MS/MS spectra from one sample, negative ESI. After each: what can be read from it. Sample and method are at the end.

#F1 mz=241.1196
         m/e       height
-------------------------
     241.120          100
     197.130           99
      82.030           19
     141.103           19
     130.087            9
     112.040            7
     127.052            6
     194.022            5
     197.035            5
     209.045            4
Ion C11H17N2O4-, likely [M-H]- of C11H18N2O4; structure open. Class: Carboxylic acids and derivatives. (p = 0.99). CE 27.5.
Possible structures for C11H18N2O4 [M-H]- (probability): Pyroglutamylleucine, CC(C)CC(NC(=O)C1CCC(=O)N1)C(=O)O (0.41) | PyroglutamylIsoleucine, CCC(C)C(NC(=O)C1CCC(=O)N1)C(=O)O (0.28) | 2-[(5-oxopyrrolidine-2-carbonyl)amino]hexanoic acid, CCCCC(NC(=O)C1CCC(=O)N1)C(=O)O (0.05) | none of these (0.26)

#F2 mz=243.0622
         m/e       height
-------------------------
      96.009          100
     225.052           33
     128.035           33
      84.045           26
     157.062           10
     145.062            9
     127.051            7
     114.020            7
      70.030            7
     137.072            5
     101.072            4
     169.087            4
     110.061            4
Ion C9H11N2O6-, likely [M-H]- of C9H12N2O6; structure open. Class: Carboxylic acids and derivatives. (p = 0.98). CE 27.5.

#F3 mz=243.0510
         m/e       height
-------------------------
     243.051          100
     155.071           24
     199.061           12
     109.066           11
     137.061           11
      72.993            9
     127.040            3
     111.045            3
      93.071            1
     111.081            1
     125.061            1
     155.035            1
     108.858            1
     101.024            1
Ion C10H11O7-, likely [M-H]- of C10H12O7; structure open. (p = 0.98). CE 27.5.

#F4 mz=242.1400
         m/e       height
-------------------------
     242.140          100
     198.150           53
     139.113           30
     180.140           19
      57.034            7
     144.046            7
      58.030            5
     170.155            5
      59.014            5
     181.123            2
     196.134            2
Ion C12H20NO4-, likely [M-H]- of C12H21NO4; structure open. (p = 0.97). CE 27.5.

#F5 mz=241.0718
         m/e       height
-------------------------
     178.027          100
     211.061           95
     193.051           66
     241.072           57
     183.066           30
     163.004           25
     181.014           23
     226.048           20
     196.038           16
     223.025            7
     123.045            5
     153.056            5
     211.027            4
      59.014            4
Ion C11H13O6-, likely [M-H]- of C11H14O6; structure open. (p = 0.99). CE 27.5.
Possible structures for C11H14O6 [M-H]- (probability): 2,3-dihydroxy-1-(4-hydroxy-3,5-dimethoxyphenyl)propan-1-one, COc1cc(C(=O)C(O)CO)cc(OC)c1O (0.41) | none of these (0.59)

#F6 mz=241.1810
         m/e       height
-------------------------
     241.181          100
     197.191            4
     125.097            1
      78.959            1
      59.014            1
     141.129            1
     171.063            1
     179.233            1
Ion C14H25O3-, likely [M-H]- of C14H26O3; structure open. (p = 0.94). CE 27.5.
Possible structures for C14H26O3 [M-H]- (probability): 3-oxotetradecanoic acid, CCCCCCCCCCCC(=O)CC(=O)O (0.20) | none of these (0.80)

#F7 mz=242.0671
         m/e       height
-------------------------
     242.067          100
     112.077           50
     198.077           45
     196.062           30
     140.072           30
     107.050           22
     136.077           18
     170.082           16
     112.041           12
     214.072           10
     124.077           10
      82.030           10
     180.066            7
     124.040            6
Ion formula C10H12NO6-; adduct and structure open. (p = 1.00). CE 27.5.

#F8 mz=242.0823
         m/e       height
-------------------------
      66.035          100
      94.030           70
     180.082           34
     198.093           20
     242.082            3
Ion C14H12NO3-, likely [M-H]- of C14H13NO3; structure open. (p = 0.97). CE 27.5.

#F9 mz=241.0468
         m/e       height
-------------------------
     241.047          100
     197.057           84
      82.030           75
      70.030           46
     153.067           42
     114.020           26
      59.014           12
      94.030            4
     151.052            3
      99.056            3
Ion C9H9N2O6-, likely [M-H]- of C9H10N2O6; structure open. Class: Carboxylic acids and derivatives. (p = 0.97). CE 27.5.
Possible structures for C9H10N2O6 [M-H]- (probability): O=C(O)C=CC(=O)NCNC(=O)C=CC(=O)O (0.35) | none of these (0.65)

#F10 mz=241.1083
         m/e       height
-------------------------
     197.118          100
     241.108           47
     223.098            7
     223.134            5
Ion C12H17O5-, likely [M-H]- of C12H18O5; structure open. (p = 0.99). CE 27.5.

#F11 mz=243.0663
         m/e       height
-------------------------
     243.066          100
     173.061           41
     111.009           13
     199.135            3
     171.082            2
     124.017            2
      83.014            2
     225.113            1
Ion C14H11O4-, likely [M-H]- of C14H12O4; structure open. (p = 0.99). CE 27.5.

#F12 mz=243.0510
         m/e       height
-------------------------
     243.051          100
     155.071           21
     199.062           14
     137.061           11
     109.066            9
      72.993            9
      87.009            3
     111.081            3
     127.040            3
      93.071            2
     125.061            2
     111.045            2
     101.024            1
Ion C10H11O7-, likely [M-H]- of C10H12O7; structure open. (p = 0.98). CE 27.5.

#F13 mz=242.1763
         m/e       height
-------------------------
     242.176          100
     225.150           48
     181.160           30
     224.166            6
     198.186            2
Ion C13H24NO3-, likely [M-H]- of C13H25NO3; structure open. Class: Fatty Acyls. (p = 1.00). CE 27.5.
Possible structures for C13H25NO3 [M-H]- (probability): 13-amino-13-oxotridecanoic acid, NC(=O)CCCCCCCCCCCC(=O)O (in silico) (0.17) | none of these (0.83)

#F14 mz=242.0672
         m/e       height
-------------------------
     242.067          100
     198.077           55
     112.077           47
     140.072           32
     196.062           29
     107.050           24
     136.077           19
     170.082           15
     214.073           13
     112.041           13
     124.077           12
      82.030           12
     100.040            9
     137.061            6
Ion formula C10H12NO6-; adduct and structure open. (p = 1.00). CE 27.5.

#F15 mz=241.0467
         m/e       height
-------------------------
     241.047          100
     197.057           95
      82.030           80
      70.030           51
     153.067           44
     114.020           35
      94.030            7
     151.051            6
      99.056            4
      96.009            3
Ion C9H9N2O6-, likely [M-H]- of C9H10N2O6; structure open. Class: Carboxylic acids and derivatives. (p = 0.97). CE 27.5.
Possible structures for C9H10N2O6 [M-H]- (probability): O=C(O)C=CC(=O)NCNC(=O)C=CC(=O)O (0.35) | none of these (0.65)

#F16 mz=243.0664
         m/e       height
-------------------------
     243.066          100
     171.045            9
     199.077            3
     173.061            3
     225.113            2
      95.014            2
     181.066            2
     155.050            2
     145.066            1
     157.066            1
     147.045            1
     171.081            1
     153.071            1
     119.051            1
Ion C14H11O4-, likely [M-H]- of C14H12O4; structure open. (p = 0.99). CE 27.5.
Possible structures for C14H12O4 [M-H]- (probability): CC1OC(=O)C(=C(O)C=Cc2ccccc2)C1=O (0.31) | none of these (0.69)

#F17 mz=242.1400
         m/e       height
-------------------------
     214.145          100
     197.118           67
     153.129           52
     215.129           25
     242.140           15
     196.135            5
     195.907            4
Ion C12H20NO4-, likely [M-H]- of C12H21NO4; structure open. (p = 0.83). CE 27.5.

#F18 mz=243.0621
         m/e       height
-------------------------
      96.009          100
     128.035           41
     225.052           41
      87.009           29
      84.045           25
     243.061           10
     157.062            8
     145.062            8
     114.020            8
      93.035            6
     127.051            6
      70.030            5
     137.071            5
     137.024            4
Ion C9H11N2O6-, likely [M-H]- of C9H12N2O6; structure open. Class: Carboxylic acids and derivatives. (p = 0.98). CE 27.5.

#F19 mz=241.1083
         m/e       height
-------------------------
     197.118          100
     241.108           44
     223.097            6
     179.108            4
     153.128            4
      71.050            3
Ion C12H17O5-, likely [M-H]- of C12H18O5; structure open. (p = 1.00). CE 27.5.

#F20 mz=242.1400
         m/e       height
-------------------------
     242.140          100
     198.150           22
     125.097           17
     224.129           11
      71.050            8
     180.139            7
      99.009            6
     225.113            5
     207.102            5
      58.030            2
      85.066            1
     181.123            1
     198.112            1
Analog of 4-Oxododecanedioic acid (O=C(O)CCCCCCCC(=O)CCC(=O)O); mass difference -0.9840, +HN -O. Ion C12H20NO4-, neutral C12H21NO4. Treat the relationship as a lead only. CE 27.5.

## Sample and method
Organism listed for the study: Coptis chinensis
Mass spectrometer: Q Exactive
Project: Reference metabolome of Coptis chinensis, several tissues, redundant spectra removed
